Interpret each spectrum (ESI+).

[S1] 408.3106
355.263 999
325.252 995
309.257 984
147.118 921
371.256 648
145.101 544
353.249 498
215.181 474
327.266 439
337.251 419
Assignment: Ion formula C24H42NO4+; adduct and structure open. Confidence 1.00. Observed at 3.0 min.
Peak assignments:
145.101 = C11H13+
147.118 = C11H15+
215.181 = C16H23+
309.257 = C23H33+ (loss of CH9NO4)
325.252 = C23H33O+ (loss of CH9NO3)
327.266 = C23H35O+ (loss of CH7NO3)
337.251 = C24H33O+ (loss of H9NO3)
355.263 = C24H35O2+ (loss of 2 H2O + NH3)

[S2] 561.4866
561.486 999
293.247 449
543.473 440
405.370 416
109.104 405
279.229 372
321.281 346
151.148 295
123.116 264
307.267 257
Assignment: Ion formula C36H65O4+; adduct and structure open. Confidence 0.99. Observed at 5.8 min.
Peak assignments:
123.116 = C9H15+
151.148 = C11H19+
293.247 = C19H33O2+
321.281 = C21H37O2+
405.370 = C27H49O2+
561.486 = C36H65O4+ (precursor)

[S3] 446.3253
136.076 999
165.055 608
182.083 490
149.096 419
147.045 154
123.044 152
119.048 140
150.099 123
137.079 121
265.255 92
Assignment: [M+H]+ of C27H43NO4. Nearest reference: FA 18:1 amide of tyrosine; the fit is partial. The chain is known only by its carbons and double bonds. Observed at 5.2 min.
Peak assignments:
119.048 = C8H7O+
123.044 = C7H7O2+
136.076 = C8H10NO+
147.045 = C9H7O2+
165.055 = C9H9O3+
182.083 = C9H12NO3+
265.255 = C18H33O+

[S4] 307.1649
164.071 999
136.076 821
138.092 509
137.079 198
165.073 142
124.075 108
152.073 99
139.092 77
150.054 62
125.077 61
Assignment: Ion formula C16H23N2O4+; adduct and structure open. Confidence 0.99. Observed at 2.0 min.
Peak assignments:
124.075 = C7H10NO+
136.076 = C8H10NO+
138.092 = C8H12NO+
150.054 = C8H8NO2+
164.071 = C9H10NO2+

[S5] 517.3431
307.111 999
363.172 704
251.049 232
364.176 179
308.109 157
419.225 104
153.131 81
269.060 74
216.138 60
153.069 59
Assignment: C31H50O4P+; most likely C31H49O4P as [M+H]+. No structure assigned. Class: Organic phosphoric acids and derivatives. Confidence 0.92. Observed at 7.3 min.
Candidates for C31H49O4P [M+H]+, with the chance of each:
CC(C)OP(=O)(Oc1ccc(C(C)(C)C)cc1C(C)(C)C)Oc1ccc(C(C)(C)C)cc1C(C)(C)C (in silico) (14%)
CCCOP(=O)(Oc1ccc(C(C)(C)C)cc1C(C)(C)C)Oc1ccc(C(C)(C)C)cc1C(C)(C)C (in silico) (6%)
something else (80%)
Peak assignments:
153.069 = C12H9+
307.111 = C16H20O4P+
363.172 = C20H28O4P+

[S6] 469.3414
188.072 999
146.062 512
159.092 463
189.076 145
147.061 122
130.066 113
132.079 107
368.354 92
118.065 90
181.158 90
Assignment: C29H45N2O3+; most likely C29H44N2O3 as [M+H]+. No structure assigned. Class: Carboxylic acids and derivatives. Confidence 0.93. Observed at 5.9 min.
Peak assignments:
118.065 = C8H8N+
130.066 = C9H8N+
159.092 = C10H11N2+
181.158 = C12H21O+
188.072 = C11H10NO2+

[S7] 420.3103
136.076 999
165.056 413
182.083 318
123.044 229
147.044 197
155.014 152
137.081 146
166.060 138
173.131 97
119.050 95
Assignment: [M+H]+ of C25H41NO4. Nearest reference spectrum Tyr-C16:0, CCCCCCCCCCCCCCCC(=O)NC(Cc1ccc(O)cc1)C(=O)O; the fit is partial, so an isomer is as likely. Branching and double-bond position are not determined by this spectrum. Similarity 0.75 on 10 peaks. Observed at 4.9 min.
Peak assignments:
119.050 = C8H7O+
123.044 = C7H7O2+
136.076 = C8H10NO+
147.044 = C9H7O2+
165.056 = C9H9O3+
182.083 = C9H12NO3+

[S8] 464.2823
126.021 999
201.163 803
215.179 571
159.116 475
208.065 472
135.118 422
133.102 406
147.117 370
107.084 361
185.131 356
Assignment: Taurochenodeoxycholic acid, CC(CCC(=O)NCCS(=O)(=O)O)C1CCC2C3C(O)CC4CC(O)CCC4(C)C3CCC12C or a close isomer (C26H45NO6S, [M+H-2H2O]+). Class: Steroids and steroid derivatives. Confidence 0.93. Observed at 2.2 min.
Candidates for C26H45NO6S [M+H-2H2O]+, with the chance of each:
Taurochenodeoxycholic acid, CC(CCC(=O)NCCS(=O)(=O)O)C1CCC2C3C(O)CC4CC(O)CCC4(C)C3CCC12C (48%)
Taurodeoxycholic acid, CC(CCC(=O)NCCS(=O)(=O)O)C1CCC2C3CCC4CC(O)CCC4(C)C3CC(O)C12C (4%)
something else (48%)
Peak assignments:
107.084 = C8H11+
126.021 = C2H8NO3S+
133.102 = C10H13+
135.118 = C10H15+
147.117 = C11H15+
159.116 = C12H15+
185.131 = C14H17+
201.163 = C15H21+
208.065 = C7H14NO4S+
215.179 = C16H23+

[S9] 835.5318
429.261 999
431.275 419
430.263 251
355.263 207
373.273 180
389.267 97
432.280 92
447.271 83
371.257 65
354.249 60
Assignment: Best ion formula, uncertain: C48H76NaO10+. Class: Steroids and steroid derivatives. Confidence 0.85. Observed at 2.7 min.

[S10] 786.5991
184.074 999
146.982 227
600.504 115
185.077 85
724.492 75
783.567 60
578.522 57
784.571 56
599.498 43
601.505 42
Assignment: Ion formula C44H85NO8P+; adduct and structure open. Confidence 0.99. Observed at 5.7 min.
Peak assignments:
184.074 = C5H15NO4P+

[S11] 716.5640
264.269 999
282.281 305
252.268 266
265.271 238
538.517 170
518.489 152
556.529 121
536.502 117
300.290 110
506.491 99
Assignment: C40H78NO9+; most likely C40H77NO9 as [M+H]+. No structure assigned. Class: Sphingolipids. Confidence 0.96. Observed at 7.3 min.
Peak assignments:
252.268 = C17H34N+
264.269 = C18H34N+
282.281 = C18H36NO+
300.290 = C18H38NO2+
506.491 = C33H64NO2+
536.502 = C34H66NO3+
538.517 = C34H68NO3+
556.529 = C34H70NO4+

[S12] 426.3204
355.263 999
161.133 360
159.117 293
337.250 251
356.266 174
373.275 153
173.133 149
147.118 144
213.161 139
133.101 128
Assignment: Ion formula C24H44NO5+; adduct and structure open. Confidence 1.00. Observed at 2.5 min.
Peak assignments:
133.101 = C10H13+
147.118 = C11H15+
159.117 = C12H15+
161.133 = C12H17+
173.133 = C13H17+
355.263 = C24H35O2+ (loss of H9NO3)
373.275 = C24H37O3+ (loss of 2 H2O + NH3)

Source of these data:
Organism or sample type: Mus musculus
Instrument: impact
Study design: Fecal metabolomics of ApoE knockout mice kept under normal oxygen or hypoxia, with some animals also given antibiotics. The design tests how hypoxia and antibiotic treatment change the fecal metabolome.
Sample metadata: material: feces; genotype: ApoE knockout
Project: ApoE-Knockout Mice Hypoxia Antibiotics
